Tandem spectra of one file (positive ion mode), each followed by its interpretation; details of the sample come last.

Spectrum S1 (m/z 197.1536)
strong (>30%): 99.0438 [C5H7O2+] 135.1165 [C10H15+]
medium (5-30%): 70.9488 70.9628 70.9650 70.9726 70.9823 70.9864 70.9921 70.9961 71.0039 71.0208 71.0377 71.0548 81.0696 [C6H9+] 93.0696 [C7H9+] 97.0646 [C6H9O+] 107.0853 [C8H11+] 120.0654 131.9805 153.1270 [C10H17O+] 155.1069 [C9H15O2+]
What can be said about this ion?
The ion is C12H21O2+. Retention 548 s.

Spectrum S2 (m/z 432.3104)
strong (>30%): 414.2997 [C26H40NO3+]
medium (5-30%): 120.0744 197.2149 270.1674 340.9129 342.8747 352.8709
weak (<5%): 131.9450 197.0550 197.0881 197.1234 197.1452 197.1908 200.0282 409.2487
Which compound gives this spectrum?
The ion is C26H42NO4+. Retention 517 s.

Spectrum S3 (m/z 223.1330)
strong (>30%): 135.0435 [C8H7O2+] 153.0543 [C8H9O3+] 167.0698 [C9H11O3+]
medium (5-30%): 70.9219 70.9401 70.9492 70.9562 70.9632 70.9746 70.9816 70.9865 70.9966 71.0134 [C3H3O2+] 71.0248 131.9385 191.1067 [C12H15O2+] 193.1222 [C12H17O2+] 197.0417 197.1349 197.1574 197.2010 200.0286
Annotation?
The ion is C13H19O3+. Retention 617 s.

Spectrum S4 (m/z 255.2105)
strong (>30%): 145.1008 [C11H13+] 147.1165 [C11H15+] 159.1165 [C12H15+] 173.1321 [C13H17+] 185.1321 [C14H17+] 199.1478 [C15H19+] 213.1636 [C16H21+]
medium (5-30%): 70.9798 93.0697 [C7H9+] 105.0695 [C8H9+] 107.0852 [C8H11+] 119.0852 [C9H11+] 121.1008 [C9H13+] 131.0852 [C10H11+] 133.1007 [C10H13+] 135.1165 [C10H15+] 149.1322 [C11H17+] 161.1322 [C12H17+] 171.1166 [C13H15+] 175.1478 [C13H19+] 187.1478 [C14H19+] 227.1790 [C17H23+]
Identity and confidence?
The ion is C19H27+. Possibly formed in the source. Retention 523 s.

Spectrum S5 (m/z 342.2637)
strong (>30%): 163.1479 [C12H19+] 181.1584 [C12H21O+] 283.1901 [C16H27O4+]
weak (<5%): 121.1010 [C9H13+] 157.0496 [C7H9O4+]
Identity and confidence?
The ion is C19H36NO4+. Class: Fatty Acyls. Retention 541 s.

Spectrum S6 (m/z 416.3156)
strong (>30%): 323.2731 [C24H35+] 341.2833 [C24H37O+]
medium (5-30%): 131.9690 132.0133 197.1970 200.0288 226.1424 [C12H20NO3+] 252.1591 [C14H22NO3+] 266.1743 [C15H24NO3+] 280.1897 [C16H26NO3+] 299.2756 306.2077 320.2218 [C19H30NO3+] 340.9389 342.8848 352.8456 370.3048 398.3044 [C26H40NO2+]
weak (<5%): 240.1583 [C13H22NO3+] 268.1917 270.1482 340.8205
Which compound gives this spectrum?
The ion is C26H42NO3+. Class: Steroids and steroid derivatives. Retention 564 s.

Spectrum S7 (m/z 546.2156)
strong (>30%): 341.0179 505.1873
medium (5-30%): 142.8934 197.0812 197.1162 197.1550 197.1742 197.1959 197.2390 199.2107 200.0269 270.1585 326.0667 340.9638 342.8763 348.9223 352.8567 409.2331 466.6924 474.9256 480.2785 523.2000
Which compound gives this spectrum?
Not annotated. Retention 608 s.

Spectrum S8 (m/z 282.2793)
strong (>30%): 247.2416 [C18H31+] 265.2525 [C18H33O+]
medium (5-30%): 70.9207 70.9318 70.9418 70.9491 70.9553 70.9610 70.9743 70.9891 95.0853 [C7H11+] 131.9236 135.1166 [C10H15+] 149.1326 [C11H17+] 163.1481 177.1635 191.1792 200.0275 270.1640
weak (<5%): 71.0054 120.0729 197.1774
What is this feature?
The ion is C18H36NO+. Retention 645 s.

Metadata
Organism or sample type: Homo sapiens
Instrument: LTQ Orbitrap
Sample metadata: method: positive ionization, DDA, LTQ Orbitrap; treatment: bilberry (Vaccinium myrtillus) supplement; material: urine; time: 120 min
Dataset: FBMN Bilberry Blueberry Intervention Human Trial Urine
